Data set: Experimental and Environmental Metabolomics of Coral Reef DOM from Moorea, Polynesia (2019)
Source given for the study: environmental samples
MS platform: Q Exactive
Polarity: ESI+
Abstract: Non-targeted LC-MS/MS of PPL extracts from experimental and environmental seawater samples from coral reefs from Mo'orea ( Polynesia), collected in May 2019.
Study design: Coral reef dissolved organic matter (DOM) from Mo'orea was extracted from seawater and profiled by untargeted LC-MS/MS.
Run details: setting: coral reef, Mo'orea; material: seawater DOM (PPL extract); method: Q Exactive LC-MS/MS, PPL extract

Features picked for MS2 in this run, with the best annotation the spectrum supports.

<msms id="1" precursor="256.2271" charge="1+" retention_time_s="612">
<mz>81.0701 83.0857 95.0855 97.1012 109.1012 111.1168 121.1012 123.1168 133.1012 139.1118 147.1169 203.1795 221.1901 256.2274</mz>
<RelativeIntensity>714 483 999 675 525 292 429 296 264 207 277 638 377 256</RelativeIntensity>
<label>"C6H9+" "C6H11+" "C7H11+" "C7H13+" "C8H13+" "C8H15+" "C9H13+" "C9H15+" "C10H13+" "C9H15O+" "" "C15H23+" "C15H25O+" "precursor"</label>
</msms>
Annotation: The ion is C15H30NO2+. Estimated probability 0.99.

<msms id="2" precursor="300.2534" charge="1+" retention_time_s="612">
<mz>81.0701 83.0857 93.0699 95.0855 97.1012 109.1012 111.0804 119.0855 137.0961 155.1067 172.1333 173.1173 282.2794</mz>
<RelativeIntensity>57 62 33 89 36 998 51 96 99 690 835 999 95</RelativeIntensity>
<label>"C6H9+" "C6H11+" "" "C7H11+" "" "C8H13+" "C7H11O+" "C9H11+" "C9H13O+" "C9H15O2+" "C9H18NO2+" "C9H17O3+" ""</label>
</msms>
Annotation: The ion is C17H34NO3+. Estimated probability 0.97.

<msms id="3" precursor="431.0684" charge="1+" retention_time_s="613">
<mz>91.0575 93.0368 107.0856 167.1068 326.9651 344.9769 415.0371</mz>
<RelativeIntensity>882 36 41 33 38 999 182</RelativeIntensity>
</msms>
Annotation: Unassigned.

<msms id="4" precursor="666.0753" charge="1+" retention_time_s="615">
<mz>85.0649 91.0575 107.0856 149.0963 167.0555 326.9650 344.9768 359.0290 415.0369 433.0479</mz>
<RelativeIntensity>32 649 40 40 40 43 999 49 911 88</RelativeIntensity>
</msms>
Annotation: No annotation.

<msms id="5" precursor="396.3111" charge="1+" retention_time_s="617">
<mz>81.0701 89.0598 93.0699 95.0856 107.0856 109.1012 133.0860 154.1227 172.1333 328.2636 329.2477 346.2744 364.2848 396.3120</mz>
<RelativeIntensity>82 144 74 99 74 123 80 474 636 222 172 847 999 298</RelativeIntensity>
<label>"C6H9+" "" "C7H9+" "C7H11+" "C8H11+" "C8H13+" "" "C9H16NO+" "C9H18NO2+" "C22H34NO+" "C22H33O2+" "C22H36NO2+" "C22H38NO3+" "precursor"</label>
</msms>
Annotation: The ion is C23H42NO4+. Estimated probability 0.99.

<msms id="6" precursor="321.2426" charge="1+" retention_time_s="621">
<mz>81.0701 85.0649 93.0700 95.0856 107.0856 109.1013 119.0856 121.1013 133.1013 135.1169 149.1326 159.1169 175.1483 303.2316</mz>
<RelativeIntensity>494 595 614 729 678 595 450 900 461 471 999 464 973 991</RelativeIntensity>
<label>"C6H9+" "C5H9O+" "C7H9+" "C7H11+" "C8H11+" "C8H13+" "C9H11+" "C9H13+" "C10H13+" "C10H15+" "C11H17+" "C12H15+" "C13H19+" "C20H31O2+"</label>
</msms>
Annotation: Likely formula C20H32O3 ([M+H]+, ion C20H33O3+). Class: Prenol lipids. Estimated probability 0.84.

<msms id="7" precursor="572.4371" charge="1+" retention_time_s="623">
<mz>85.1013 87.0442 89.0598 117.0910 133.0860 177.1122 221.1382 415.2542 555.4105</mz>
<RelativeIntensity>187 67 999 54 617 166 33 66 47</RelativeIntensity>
<label>"C6H13+" "C4H7O2+" "C4H9O2+" "C6H13O2+" "C6H13O3+" "C8H17O4+" "C10H21O5+" "C18H39O10+" "C28H59O10+"</label>
</msms>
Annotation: Level 3: related to the [M+NH4]+ ion of Polidocanol, CCCCCCCCCCCCOCCOCCOCCOCCOCCOCCOCCOCCOCCO, with -C2H4 (-28.0313 Da). Ion C28H62NO10+, neutral C28H58O10. Probably C2H4 fewer (chain two carbons shorter); the site is not known. The scaffold is a hypothesis.

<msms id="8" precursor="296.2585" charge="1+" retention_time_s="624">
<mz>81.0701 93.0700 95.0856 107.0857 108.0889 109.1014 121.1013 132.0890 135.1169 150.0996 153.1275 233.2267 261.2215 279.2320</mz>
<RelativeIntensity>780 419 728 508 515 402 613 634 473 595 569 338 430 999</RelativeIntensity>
<label>"C6H9+" "C7H9+" "C7H11+" "C8H11+" "" "C8H13+" "C9H13+" "" "C10H15+" "" "C10H17O+" "C17H29+" "C18H29O+" "C18H31O2+"</label>
</msms>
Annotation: The ion is C18H34NO2+. Estimated probability 0.99.
